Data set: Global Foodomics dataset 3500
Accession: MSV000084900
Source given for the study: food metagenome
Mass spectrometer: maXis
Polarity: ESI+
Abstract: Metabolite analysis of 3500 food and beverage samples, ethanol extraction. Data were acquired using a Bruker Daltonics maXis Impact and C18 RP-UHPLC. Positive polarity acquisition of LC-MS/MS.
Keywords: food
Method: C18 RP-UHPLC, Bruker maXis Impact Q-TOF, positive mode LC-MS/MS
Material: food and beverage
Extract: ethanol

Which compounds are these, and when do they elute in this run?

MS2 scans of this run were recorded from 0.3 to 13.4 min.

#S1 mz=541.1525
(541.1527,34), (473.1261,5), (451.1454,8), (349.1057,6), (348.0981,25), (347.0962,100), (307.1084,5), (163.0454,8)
Ion C22H30NaO14+, likely [M+Na]+ of C22H30O14; structure open. Confidence 0.97. Eluted at 2.73 min.
Peaks:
  m/z 347.0962 C14H19O10+
  m/z 349.1057 C21H17O5+
  m/z 451.1454 C18H27O13+ (loss of C4H3NaO)
  m/z 473.1261 C18H26NaO13+ (loss of C4H4O)
  m/z 541.1527 C22H30NaO14+ (precursor)

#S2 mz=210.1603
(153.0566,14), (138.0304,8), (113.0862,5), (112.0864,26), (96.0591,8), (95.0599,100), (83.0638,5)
Ion C11H20N3O+, likely [M+H]+ of C11H19N3O; structure open. Likely class: Fatty Acyls. Confidence 0.99. Eluted at 2.02 min.
Peaks:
  m/z 95.0599 C5H7N2+
  m/z 112.0864 C5H10N3+ (loss of C6H10O)

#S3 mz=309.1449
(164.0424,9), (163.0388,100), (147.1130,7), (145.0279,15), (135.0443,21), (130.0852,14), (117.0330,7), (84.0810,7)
C15H20N2O5, [M+H]+: Caffeoyl lysine or an isomer (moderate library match). NC(CCCCNC(=O)C=Cc1ccc(O)c(O)c1)C(=O)O. Eluted at 0.57 min.
Peaks:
  m/z 84.0810 C5H10N+
  m/z 117.0330 C8H5O+
  m/z 130.0852 C6H12NO2+
  m/z 135.0443 C8H7O2+
  m/z 145.0279 C9H5O2+
  m/z 147.1130 C6H15N2O2+
  m/z 163.0388 C9H7O3+

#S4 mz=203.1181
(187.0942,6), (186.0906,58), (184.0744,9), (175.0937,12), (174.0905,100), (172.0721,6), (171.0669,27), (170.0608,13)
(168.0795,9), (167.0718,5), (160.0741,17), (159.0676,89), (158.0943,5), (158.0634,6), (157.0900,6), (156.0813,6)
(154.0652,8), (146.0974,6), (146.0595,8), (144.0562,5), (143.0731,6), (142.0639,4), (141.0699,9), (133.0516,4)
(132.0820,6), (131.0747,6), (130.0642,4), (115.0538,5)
Ion C12H15N2O+, likely [M+H]+ of C12H14N2O; structure open. Confidence 0.99. Eluted at 0.48 min.
Peaks:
  m/z 115.0538 C9H7+ (loss of C3H8N2O)
  m/z 130.0642 C9H8N+ (loss of C3H7NO)
  m/z 141.0699 C11H9+ (loss of CH6N2O)
  m/z 146.0595 C9H8NO+ (loss of C3H7N)
  m/z 154.0652 C11H8N+ (loss of CH7NO)
  m/z 156.0813 C11H10N+ (loss of CH5NO)
  m/z 159.0676 C10H9NO+•
  m/z 171.0669 C11H9NO+•
  m/z 174.0905 C11H12NO+ (loss of CH3N)
  m/z 186.0906 C12H12NO+ (loss of NH3)
Chance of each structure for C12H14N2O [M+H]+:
  1-methyl-2,3,4,9-tetrahydro-1H-pyrido[3,4-b]indol-6-ol, CC1NCCc2c1[nH]c1ccc(O)cc21 0.24
  Tetrahydroharmol, CC1NCCc2c1[nH]c1cc(O)ccc21 0.13
  1,2,3,4,5,6-hexahydroazepino[4,5-b]indol-10-ol, Oc1cccc2[nH]c3c(c12)CCNCC3 0.03
  none of these 0.60

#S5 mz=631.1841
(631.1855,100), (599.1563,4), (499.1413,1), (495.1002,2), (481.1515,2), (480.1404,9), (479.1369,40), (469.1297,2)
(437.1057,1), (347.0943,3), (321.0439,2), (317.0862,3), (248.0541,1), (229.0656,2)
Ion C25H36NaO17+, likely [M+Na]+ of C25H36O17; structure open. Confidence 0.96. Eluted at 2.93 min.
Peaks:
  m/z 317.0862 C13H17O9+
  m/z 347.0943 C12H20NaO10+
  m/z 479.1369 C17H28NaO14+
  m/z 481.1515 C17H30NaO14+
  m/z 599.1563 C24H32NaO16+ (loss of CH4O)
  m/z 631.1855 C25H36NaO17+ (precursor)

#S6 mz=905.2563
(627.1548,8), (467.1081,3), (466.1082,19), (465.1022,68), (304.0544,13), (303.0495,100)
Ion C38H49O25+, likely [M+H]+ of C38H48O25; structure open. Confidence 0.97. Eluted at 3.05 min.
Peaks:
  m/z 303.0495 C15H11O7+
  m/z 465.1022 C21H21O12+
  m/z 627.1548 C27H31O17+

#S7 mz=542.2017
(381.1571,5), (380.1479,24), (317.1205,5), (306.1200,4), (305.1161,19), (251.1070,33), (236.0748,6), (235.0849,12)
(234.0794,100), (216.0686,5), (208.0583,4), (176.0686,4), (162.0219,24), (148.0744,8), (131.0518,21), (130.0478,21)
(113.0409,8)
Ion C20H36N3O12S+, likely [M+H]+ of C20H35N3O12S; structure open. Confidence 0.95. Eluted at 0.56 min.
Peaks:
  m/z 113.0409 C6H9S+
  m/z 131.0518 C6H11OS+
  m/z 162.0219 C5H8NO3S+
  m/z 216.0686 C9H14NO3S+
  m/z 234.0794 C9H16NO4S+
  m/z 251.1070 C17H15O2+
  m/z 305.1161 C12H21N2O5S+
  m/z 317.1205 C18H21O3S+
  m/z 380.1479 C14H26N3O7S+
  m/z 381.1571 C16H29O8S+

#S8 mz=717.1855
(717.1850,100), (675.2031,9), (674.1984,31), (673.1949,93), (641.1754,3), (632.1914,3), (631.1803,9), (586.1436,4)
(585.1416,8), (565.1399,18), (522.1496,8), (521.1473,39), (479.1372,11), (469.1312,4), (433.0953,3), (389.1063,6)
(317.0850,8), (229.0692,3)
Ion C28H38NaO20+, likely [M+Na]+ of C28H38O20; structure open. Confidence 0.97. Eluted at 3.30 min.
Peaks:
  m/z 317.0850 C11H18NaO9+
  m/z 469.1312 C19H26NaO12+
  m/z 521.1473 C19H30NaO15+
  m/z 565.1399 C22H29O17+
  m/z 585.1416 C23H30NaO16+
  m/z 673.1949 C27H38NaO18+ (loss of CO2)
  m/z 717.1850 C28H38NaO20+ (precursor)

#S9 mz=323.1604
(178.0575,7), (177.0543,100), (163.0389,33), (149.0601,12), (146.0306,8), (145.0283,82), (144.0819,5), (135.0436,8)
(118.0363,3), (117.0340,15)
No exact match. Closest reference: Feruloylputrescine, COc1cc(C=CC(=O)NCCCCN)ccc1O ([M+H]+ 265.1547), shifted by +58.0055 (+C2H2O2). Ion C16H23N2O5+, neutral C16H22N2O5. The formula is firmer than the structure. Eluted at 1.39 min.
Peaks:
  m/z 117.0340 C8H5O+
  m/z 135.0436 C8H7O2+
  m/z 145.0283 C9H5O2+
  m/z 149.0601 C9H9O2+
  m/z 163.0389 C9H7O3+
  m/z 177.0543 C10H9O3+

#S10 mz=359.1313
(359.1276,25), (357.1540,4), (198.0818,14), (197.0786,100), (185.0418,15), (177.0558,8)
Ion C14H24NaO9+, likely [M+Na]+ of C14H24O9; structure open. Confidence 0.99. Eluted at 2.93 min.
Peaks:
  m/z 185.0418 C6H10NaO5+
  m/z 197.0786 C8H14NaO4+
  m/z 359.1276 C14H24NaO9+ (precursor)

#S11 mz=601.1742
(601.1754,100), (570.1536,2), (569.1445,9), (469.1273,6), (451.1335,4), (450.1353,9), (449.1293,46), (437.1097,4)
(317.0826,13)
Ion C24H34NaO16+, likely [M+Na]+ of C24H34O16; structure open. Confidence 0.93. Eluted at 3.31 min.
Peaks:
  m/z 449.1293 C18H25O13+
  m/z 601.1754 C24H34NaO16+ (precursor)
